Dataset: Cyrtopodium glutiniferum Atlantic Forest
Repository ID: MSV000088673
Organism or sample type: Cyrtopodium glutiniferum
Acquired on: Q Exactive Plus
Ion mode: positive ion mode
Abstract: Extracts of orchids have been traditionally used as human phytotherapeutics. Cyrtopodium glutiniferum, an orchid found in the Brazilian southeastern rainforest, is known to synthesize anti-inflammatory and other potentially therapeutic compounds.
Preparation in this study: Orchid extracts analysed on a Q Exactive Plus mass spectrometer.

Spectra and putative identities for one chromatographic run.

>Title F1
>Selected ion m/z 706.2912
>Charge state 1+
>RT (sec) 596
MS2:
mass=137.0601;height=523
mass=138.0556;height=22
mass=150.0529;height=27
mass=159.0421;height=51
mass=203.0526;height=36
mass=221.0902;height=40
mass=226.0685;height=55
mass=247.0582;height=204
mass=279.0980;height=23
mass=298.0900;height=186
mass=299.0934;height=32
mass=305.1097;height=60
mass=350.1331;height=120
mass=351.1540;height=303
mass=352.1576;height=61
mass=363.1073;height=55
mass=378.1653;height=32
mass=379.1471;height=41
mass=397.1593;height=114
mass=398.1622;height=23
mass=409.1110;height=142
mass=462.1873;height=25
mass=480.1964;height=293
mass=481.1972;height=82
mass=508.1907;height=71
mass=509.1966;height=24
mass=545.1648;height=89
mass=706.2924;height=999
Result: No confident match or formula.

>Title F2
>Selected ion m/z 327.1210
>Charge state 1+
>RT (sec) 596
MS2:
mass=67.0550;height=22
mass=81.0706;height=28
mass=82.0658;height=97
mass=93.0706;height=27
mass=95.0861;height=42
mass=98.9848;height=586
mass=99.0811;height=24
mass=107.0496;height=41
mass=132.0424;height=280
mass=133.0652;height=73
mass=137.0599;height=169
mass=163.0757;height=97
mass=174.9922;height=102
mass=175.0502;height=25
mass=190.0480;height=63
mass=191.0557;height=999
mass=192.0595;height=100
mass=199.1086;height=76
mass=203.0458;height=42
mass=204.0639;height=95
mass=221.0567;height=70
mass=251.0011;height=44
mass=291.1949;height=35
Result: Unassigned.

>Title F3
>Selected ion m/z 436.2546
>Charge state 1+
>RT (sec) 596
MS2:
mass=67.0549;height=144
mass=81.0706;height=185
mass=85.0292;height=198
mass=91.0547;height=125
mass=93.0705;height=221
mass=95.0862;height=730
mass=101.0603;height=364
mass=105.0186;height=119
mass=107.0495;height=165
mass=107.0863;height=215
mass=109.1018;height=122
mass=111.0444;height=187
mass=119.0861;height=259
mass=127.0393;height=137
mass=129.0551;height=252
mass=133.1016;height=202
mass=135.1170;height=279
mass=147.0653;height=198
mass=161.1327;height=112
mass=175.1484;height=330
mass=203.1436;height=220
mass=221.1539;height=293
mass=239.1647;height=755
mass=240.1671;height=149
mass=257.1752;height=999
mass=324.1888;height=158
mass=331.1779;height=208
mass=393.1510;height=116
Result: C20H38NO9+; most likely C20H34O9 as [M+NH4]+. No structure assigned.
Peak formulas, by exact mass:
257.1752 C14H25O4+
239.1647 C14H23O3+
221.1539 C14H21O2+
203.1436 C14H19O+
175.1484 C13H19+
161.1327 C12H17+
147.0653 C6H11O4+
135.1170 C10H15+
133.1016 C10H13+
129.0551 C6H9O3+
127.0393 C6H7O3+
119.0861 C9H11+
111.0444 C6H7O2+
109.1018 C8H13+
107.0863 C8H11+
107.0495 C7H7O+
105.0186 C3H5O4+
101.0603 C5H9O2+
95.0862 C7H11+
93.0705 C7H9+
91.0547 C7H7+
85.0292 C4H5O2+
81.0706 C6H9+
67.0549 C5H7+

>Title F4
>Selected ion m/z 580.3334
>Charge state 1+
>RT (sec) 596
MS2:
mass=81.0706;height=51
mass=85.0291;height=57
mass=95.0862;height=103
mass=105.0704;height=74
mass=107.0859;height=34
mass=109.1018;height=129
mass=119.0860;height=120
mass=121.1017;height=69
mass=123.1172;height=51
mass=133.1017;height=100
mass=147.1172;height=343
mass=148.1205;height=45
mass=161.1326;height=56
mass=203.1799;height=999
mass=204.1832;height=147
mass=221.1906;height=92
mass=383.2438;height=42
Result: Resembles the [M+NH4]+ spectrum of Lyciumoside I (C=CC(C)(CCC=C(C)CCC=C(C)CCC=C(C)COC1OC(CO)C(O)C(O)C1O)OC1OC(CO)C(O)C(O)C1O, m/z 648.3954); the precursor differs by -C5H8. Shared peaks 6, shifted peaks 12. So [M+NH4]+ of C27H46O12. The scaffold is a hypothesis.
Peak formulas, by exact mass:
383.2438 C21H35O6+
221.1906 C15H25O+
203.1799 C15H23+
161.1326 C12H17+
147.1172 C11H15+
133.1017 C10H13+
123.1172 C9H15+
121.1017 C9H13+
119.0860 C9H11+
109.1018 C8H13+
107.0859 C8H11+
95.0862 C7H11+
81.0706 C6H9+

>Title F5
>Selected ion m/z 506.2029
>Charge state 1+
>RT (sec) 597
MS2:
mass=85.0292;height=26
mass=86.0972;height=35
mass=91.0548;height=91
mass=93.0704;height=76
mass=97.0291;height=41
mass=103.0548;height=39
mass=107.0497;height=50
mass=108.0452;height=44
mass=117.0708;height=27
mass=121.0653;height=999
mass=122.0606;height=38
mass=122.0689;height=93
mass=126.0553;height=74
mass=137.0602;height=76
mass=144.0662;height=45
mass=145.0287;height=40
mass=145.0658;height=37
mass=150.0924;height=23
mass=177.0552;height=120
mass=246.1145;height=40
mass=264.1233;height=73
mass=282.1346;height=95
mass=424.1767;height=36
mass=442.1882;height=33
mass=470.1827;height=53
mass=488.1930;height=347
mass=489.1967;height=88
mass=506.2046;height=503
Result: Ion formula C25H32NO10+; adduct and structure open.
Peak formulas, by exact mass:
506.2046 precursor
488.1930 C25H30NO9+ (H2O lost)
470.1827 C25H28NO8+ (2 H2O lost)
282.1346 C14H20NO5+
264.1233 C14H18NO4+
246.1145 C14H16NO3+
177.0552 C10H9O3+
144.0662 C6H10NO3+
137.0602 C8H9O2+
126.0553 C6H8NO2+
121.0653 C8H9O+
108.0452 C6H6NO+
107.0497 C7H7O+
97.0291 C5H5O2+
93.0704 C7H9+
91.0548 C7H7+

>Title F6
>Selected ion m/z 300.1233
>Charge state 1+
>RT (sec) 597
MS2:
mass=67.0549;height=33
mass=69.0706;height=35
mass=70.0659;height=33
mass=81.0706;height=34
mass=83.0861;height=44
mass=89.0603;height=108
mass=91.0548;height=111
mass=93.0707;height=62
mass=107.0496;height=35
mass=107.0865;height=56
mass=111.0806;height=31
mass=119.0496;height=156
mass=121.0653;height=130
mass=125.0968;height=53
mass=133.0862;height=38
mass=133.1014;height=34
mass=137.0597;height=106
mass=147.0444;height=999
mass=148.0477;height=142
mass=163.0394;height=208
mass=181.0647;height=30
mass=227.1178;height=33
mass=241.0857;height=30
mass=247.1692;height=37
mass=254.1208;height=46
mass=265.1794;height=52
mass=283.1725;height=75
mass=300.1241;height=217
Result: Ion formula C17H18NO4+; adduct and structure open.
Peak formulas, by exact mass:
300.1241 precursor
163.0394 C9H7O3+
147.0444 C9H7O2+
137.0597 C8H9O2+
125.0968 C8H13O+
121.0653 C8H9O+
119.0496 C8H7O+
107.0865 C8H11+
93.0707 C7H9+
91.0548 C7H7+
83.0861 C6H11+

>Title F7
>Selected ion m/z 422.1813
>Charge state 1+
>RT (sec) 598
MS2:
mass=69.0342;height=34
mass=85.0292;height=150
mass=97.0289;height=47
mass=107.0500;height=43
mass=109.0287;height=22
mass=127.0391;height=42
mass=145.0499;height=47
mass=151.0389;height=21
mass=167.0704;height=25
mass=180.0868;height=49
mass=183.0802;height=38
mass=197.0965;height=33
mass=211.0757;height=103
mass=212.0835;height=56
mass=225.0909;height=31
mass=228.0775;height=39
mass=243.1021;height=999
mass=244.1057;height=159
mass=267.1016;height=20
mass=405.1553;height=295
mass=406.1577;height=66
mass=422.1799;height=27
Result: C21H28NO8+; most likely C21H24O8 as [M+NH4]+. No structure assigned.
Peak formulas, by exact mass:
422.1799 precursor
405.1553 C21H25O8+ (NH3 lost)
243.1021 C15H15O3+
211.0757 C14H11O2+
180.0868 C6H14NO5+
145.0499 C6H9O4+
127.0391 C6H7O3+
107.0500 C7H7O+
97.0289 C5H5O2+
85.0292 C4H5O2+

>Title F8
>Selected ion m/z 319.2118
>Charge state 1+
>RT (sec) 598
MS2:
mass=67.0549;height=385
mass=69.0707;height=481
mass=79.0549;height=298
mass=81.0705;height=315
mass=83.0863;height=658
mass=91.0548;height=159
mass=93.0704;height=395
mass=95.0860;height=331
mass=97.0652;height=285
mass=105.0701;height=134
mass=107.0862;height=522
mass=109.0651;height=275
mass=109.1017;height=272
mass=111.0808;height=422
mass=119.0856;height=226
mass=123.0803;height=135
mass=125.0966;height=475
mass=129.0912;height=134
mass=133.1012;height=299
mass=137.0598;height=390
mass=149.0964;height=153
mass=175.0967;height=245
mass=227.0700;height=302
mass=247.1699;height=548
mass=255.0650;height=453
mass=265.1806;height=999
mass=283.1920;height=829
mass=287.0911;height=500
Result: C16H31O6+; most likely C16H30O6 as [M+H]+. No structure assigned.
Peak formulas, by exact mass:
283.1920 C16H27O4+ (2 H2O lost)
265.1806 C16H25O3+ (3 H2O lost)
247.1699 C16H23O2+ (H8O4 lost)
175.0967 C8H15O4+
149.0964 C10H13O+
137.0598 C8H9O2+
133.1012 C10H13+
129.0912 C7H13O2+
125.0966 C8H13O+
123.0803 C8H11O+
119.0856 C9H11+
111.0808 C7H11O+
109.1017 C8H13+
109.0651 C7H9O+
107.0862 C8H11+
105.0701 C8H9+
97.0652 C6H9O+
95.0860 C7H11+
93.0704 C7H9+
91.0548 C7H7+
83.0863 C6H11+
81.0705 C6H9+
79.0549 C6H7+
69.0707 C5H9+
67.0549 C5H7+

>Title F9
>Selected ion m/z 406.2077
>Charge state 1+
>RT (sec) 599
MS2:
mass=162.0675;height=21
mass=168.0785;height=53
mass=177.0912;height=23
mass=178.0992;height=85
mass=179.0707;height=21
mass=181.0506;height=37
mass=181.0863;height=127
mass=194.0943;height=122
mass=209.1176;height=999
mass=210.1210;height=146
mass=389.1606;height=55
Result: C18H32NO9+; most likely C18H28O9 as [M+NH4]+. No structure assigned.
Peak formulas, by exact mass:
209.1176 C12H17O3+
194.0943 C11H14O3+•
181.0863 C10H13O3+

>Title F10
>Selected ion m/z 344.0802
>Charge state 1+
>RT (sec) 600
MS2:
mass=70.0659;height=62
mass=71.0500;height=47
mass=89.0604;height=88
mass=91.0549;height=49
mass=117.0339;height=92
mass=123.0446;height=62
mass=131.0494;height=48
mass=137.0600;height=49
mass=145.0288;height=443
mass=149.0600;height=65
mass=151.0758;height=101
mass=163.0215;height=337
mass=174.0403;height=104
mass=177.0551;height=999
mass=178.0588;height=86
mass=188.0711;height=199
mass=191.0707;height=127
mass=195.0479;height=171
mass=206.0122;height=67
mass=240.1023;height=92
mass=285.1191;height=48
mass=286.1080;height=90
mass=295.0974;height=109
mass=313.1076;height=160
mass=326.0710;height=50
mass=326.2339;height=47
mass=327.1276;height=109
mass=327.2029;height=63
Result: Formula only (level 4): C14H17NO7S, [M+H]+.
Peak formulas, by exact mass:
326.0710 C14H16NO6S+ (H2O lost)
206.0122 C6H8NO5S+
195.0479 C10H11O2S+
191.0707 C11H11O3+
188.0711 C11H10NO2+
177.0551 C10H9O3+
174.0403 C6H8NO5+
163.0215 C9H7OS+
151.0758 C9H11O2+
149.0600 C9H9O2+
145.0288 C9H5O2+
137.0600 C8H9O2+
131.0494 C9H7O+
123.0446 C7H7O2+
117.0339 C8H5O+
91.0549 C7H7+
89.0604 C4H9O2+
71.0500 C4H7O+
70.0659 C4H8N+

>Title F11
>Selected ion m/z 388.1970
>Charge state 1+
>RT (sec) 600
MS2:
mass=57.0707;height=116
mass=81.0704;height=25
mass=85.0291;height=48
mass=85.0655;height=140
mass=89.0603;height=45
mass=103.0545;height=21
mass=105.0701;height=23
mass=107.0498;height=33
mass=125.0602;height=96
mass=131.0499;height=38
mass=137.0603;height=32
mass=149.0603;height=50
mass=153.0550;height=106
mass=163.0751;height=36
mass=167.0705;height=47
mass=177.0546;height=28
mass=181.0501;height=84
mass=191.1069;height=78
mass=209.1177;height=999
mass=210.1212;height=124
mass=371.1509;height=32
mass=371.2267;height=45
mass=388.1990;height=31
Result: C18H30NO8+; most likely C18H26O8 as [M+NH4]+. No structure assigned.
Peak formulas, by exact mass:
388.1990 precursor
209.1177 C12H17O3+
191.1069 C12H15O2+
181.0501 C9H9O4+
167.0705 C9H11O3+
153.0550 C8H9O3+
149.0603 C9H9O2+
125.0602 C7H9O2+
89.0603 C4H9O2+
85.0655 C5H9O+
85.0291 C4H5O2+
57.0707 C4H9+

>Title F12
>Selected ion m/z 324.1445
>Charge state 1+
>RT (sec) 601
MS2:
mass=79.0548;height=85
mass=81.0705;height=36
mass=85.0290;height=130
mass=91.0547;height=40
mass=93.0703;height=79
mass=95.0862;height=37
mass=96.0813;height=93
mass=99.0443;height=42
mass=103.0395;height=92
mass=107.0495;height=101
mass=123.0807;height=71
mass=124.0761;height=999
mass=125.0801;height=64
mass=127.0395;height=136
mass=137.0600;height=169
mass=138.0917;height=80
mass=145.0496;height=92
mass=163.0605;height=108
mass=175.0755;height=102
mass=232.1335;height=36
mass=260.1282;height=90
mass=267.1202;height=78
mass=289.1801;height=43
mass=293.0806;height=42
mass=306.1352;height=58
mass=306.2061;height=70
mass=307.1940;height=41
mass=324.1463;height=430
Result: Ion formula C16H22NO6+; adduct and structure open.
Peak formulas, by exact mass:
324.1463 precursor
306.1352 C16H20NO5+ (H2O lost)
260.1282 C15H18NO3+ (CH2O2 + H2O lost)
175.0755 C11H11O2+
163.0605 C6H11O5+
145.0496 C6H9O4+
138.0917 C8H12NO+
137.0600 C8H9O2+
127.0395 C6H7O3+
124.0761 C7H10NO+
123.0807 C8H11O+
107.0495 C7H7O+
103.0395 C4H7O3+
99.0443 C5H7O2+
96.0813 C6H10N+
93.0703 C7H9+
85.0290 C4H5O2+
79.0548 C6H7+

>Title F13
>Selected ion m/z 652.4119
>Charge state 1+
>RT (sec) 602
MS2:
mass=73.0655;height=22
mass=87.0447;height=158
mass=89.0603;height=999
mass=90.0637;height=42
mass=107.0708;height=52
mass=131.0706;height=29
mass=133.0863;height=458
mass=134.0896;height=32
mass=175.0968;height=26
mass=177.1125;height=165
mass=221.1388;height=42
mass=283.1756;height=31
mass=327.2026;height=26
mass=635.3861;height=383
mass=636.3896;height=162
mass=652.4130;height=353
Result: Tentative: HO-PEG14-OH (C28H58O15, [M+NH4]+), OCCOCCOCCOCCOCCOCCOCCOCCOCCOCCOCCOCCOCCOCCO, or a close isomer.
Peak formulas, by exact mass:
652.4130 precursor
635.3861 C28H59O15+ (NH3 lost)
221.1388 C10H21O5+
177.1125 C8H17O4+
175.0968 C8H15O4+
133.0863 C6H13O3+
131.0706 C6H11O3+
89.0603 C4H9O2+
87.0447 C4H7O2+
73.0655 C4H9O+

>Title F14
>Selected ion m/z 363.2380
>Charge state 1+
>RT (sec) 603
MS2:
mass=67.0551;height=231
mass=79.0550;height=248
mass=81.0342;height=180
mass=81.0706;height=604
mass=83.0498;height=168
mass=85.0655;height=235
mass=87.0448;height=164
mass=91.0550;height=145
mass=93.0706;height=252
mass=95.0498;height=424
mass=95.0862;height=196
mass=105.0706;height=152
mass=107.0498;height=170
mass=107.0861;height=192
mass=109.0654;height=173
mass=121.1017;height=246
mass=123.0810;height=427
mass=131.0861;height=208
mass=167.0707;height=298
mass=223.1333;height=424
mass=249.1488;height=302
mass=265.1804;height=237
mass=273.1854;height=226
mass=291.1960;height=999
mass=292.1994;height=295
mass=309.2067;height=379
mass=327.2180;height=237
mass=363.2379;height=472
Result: C18H35O7+; most likely C18H34O7 as [M+H]+. No structure assigned.
Peak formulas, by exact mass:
363.2379 precursor
327.2180 C18H31O5+ (2 H2O lost)
309.2067 C18H29O4+ (3 H2O lost)
291.1960 C18H27O3+ (H8O4 lost)
273.1854 C18H25O2+ (H10O5 lost)
265.1804 C16H25O3+ (C2H10O4 lost)
249.1488 C15H21O3+
167.0707 C9H11O3+
131.0861 C10H11+
123.0810 C8H11O+
121.1017 C9H13+
109.0654 C7H9O+
107.0861 C8H11+
107.0498 C7H7O+
105.0706 C8H9+
95.0862 C7H11+
95.0498 C6H7O+
93.0706 C7H9+
91.0550 C7H7+
87.0448 C4H7O2+
85.0655 C5H9O+
83.0498 C5H7O+
81.0706 C6H9+
81.0342 C5H5O+
79.0550 C6H7+
67.0551 C5H7+

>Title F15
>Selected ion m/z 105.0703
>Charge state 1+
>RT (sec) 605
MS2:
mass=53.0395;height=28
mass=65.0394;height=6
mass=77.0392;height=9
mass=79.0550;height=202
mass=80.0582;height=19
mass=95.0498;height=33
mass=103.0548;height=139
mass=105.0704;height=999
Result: Ion formula C8H9+; adduct and structure open.
Peak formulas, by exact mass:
105.0704 precursor
79.0550 C6H7+ (C2H2 lost)
77.0392 C6H5+ (C2H4 lost)
53.0395 C4H5+ (C4H4 lost)

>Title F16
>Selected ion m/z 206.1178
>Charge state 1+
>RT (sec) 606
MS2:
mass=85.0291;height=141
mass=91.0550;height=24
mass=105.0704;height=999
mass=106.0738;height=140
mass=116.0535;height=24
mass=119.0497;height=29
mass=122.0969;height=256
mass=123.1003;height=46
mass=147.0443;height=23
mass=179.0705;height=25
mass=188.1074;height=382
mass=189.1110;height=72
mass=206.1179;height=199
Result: C12H16NO2+; most likely C12H15NO2 as [M+H]+. No structure assigned.
Ranked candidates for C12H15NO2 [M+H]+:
4-oxo-N-(2-phenylethyl)butanamide, O=CCCC(=O)NCCc1ccccc1, p=47%
none of these, p=53%
Peak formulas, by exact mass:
206.1179 precursor
188.1074 C12H14NO+ (H2O lost)
122.0969 C8H12N+ (C4H4O2 lost)
105.0704 C8H9+
85.0291 C4H5O2+

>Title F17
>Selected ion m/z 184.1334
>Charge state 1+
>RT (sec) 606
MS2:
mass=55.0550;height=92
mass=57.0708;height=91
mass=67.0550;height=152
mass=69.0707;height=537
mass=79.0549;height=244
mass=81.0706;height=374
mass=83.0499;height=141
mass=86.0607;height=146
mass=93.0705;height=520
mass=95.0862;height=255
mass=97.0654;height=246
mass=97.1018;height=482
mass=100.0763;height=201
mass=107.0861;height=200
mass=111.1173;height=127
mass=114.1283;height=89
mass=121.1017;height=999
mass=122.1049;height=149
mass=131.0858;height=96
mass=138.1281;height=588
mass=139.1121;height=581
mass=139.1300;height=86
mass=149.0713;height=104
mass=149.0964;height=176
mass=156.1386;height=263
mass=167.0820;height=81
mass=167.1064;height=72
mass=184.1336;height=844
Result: Ion formula C10H18NO2+; adduct and structure open.
Peak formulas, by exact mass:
184.1336 precursor
167.1064 C10H15O2+ (NH3 lost)
156.1386 C9H18NO+ (CO lost)
149.0964 C10H13O+ (H2O + NH3 lost)
139.1121 C9H15O+ (CH3NO lost)
138.1281 C9H16N+ (CH2O2 lost)
131.0858 C10H11+ (2 H2O + NH3 lost)
121.1017 C9H13+ (CH5NO2 lost)
114.1283 C7H16N+ (C3H2O2 lost)
111.1173 C8H15+ (C2H3NO2 lost)
107.0861 C8H11+ (C2H7NO2 lost)
100.0763 C5H10NO+ (C5H8O lost)
97.1018 C7H13+ (C3H5NO2 lost)
97.0654 C6H9O+ (C4H9NO lost)
95.0862 C7H11+ (C3H7NO2 lost)
93.0705 C7H9+ (C3H9NO2 lost)
86.0607 C4H8NO+ (C6H10O lost)
83.0499 C5H7O+
81.0706 C6H9+
79.0549 C6H7+
69.0707 C5H9+
67.0550 C5H7+
57.0708 C4H9+
55.0550 C4H7+

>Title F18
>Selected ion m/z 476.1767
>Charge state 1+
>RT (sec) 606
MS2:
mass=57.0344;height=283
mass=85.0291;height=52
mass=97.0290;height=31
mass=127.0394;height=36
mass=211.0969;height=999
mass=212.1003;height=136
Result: C20H30NO12+; most likely C20H26O12 as [M+NH4]+. No structure assigned. Class: Organooxygen compounds.
Ranked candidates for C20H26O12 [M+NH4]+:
CCC(=O)c1cc(OC)c(OC2OC(COC(=O)CC(=O)O)C(O)C(O)C2O)c(OC)c1 (in silico), p=16%
none of these, p=84%
Peak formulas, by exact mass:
211.0969 C11H15O4+
85.0291 C4H5O2+
57.0344 C3H5O+

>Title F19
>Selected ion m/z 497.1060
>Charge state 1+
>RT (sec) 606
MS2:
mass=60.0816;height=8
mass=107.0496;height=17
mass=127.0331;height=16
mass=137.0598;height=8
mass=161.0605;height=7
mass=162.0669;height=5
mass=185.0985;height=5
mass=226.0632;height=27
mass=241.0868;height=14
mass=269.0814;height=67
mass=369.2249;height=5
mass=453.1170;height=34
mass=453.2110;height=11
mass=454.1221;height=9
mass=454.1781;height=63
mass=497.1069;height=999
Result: C20H26KO12+; most likely C20H26O12 as [M+K]+. No structure assigned. Class: Organooxygen compounds. Another ion of the same compound would help confirm this.
Peak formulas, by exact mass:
497.1069 precursor
453.1170 C19H26KO10+ (CO2 lost)
269.0814 C16H13O4+
241.0868 C15H13O3+
226.0632 C14H10O3+•
161.0605 C10H9O2+
137.0598 C8H9O2+
107.0496 C7H7O+

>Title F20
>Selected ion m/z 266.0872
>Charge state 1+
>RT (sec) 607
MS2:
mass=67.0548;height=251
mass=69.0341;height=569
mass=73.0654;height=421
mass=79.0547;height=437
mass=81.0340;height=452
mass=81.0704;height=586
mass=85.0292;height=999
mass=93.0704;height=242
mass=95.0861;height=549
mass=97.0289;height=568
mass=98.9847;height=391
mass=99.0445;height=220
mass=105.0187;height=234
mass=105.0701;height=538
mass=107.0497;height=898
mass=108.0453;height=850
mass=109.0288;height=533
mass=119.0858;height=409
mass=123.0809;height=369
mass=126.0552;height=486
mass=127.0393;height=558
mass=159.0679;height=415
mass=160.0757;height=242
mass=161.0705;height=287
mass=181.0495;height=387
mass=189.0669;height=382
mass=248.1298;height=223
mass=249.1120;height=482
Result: Ion formula probably C9H16NO8+.
Peak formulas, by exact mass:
127.0393 C6H7O3+
126.0552 C6H8NO2+
123.0809 C8H11O+
109.0288 C6H5O2+
108.0453 C6H6NO+
107.0497 C7H7O+
105.0701 C8H9+
105.0187 C3H5O4+
99.0445 C5H7O2+
97.0289 C5H5O2+
95.0861 C7H11+
93.0704 C7H9+
85.0292 C4H5O2+
81.0704 C6H9+
81.0340 C5H5O+
79.0547 C6H7+
73.0654 C4H9O+
69.0341 C4H5O+
67.0548 C5H7+

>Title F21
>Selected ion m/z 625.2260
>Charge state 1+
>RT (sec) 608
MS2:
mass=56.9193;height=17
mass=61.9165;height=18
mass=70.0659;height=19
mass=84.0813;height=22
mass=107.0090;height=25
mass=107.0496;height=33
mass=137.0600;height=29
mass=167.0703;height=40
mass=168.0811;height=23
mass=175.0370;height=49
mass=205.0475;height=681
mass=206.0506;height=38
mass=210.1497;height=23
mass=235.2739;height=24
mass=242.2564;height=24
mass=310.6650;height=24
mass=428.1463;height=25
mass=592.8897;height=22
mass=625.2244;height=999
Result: Unknown.

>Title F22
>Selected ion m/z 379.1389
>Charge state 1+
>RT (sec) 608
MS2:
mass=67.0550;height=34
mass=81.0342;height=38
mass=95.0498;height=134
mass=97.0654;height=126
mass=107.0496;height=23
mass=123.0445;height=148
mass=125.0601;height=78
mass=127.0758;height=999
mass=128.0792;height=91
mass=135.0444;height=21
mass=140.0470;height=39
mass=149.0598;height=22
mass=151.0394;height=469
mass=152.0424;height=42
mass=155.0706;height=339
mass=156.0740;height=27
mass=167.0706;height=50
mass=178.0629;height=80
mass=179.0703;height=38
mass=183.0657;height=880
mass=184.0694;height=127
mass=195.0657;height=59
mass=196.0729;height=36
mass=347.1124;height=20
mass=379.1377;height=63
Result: C19H23O8+; most likely C19H22O8 as [M+H]+. No structure assigned.
Ranked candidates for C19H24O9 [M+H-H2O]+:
COc1cc(C(O)C(CO)Oc2c(OC)cc(CO)cc2OC)cc(O)c1O (in silico), p=10%
none of these, p=90%
Peak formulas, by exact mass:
379.1377 precursor
195.0657 C10H11O4+
183.0657 C9H11O4+
167.0706 C9H11O3+
155.0706 C8H11O3+
151.0394 C8H7O3+
127.0758 C7H11O2+
125.0601 C7H9O2+
123.0445 C7H7O2+
97.0654 C6H9O+
95.0498 C6H7O+
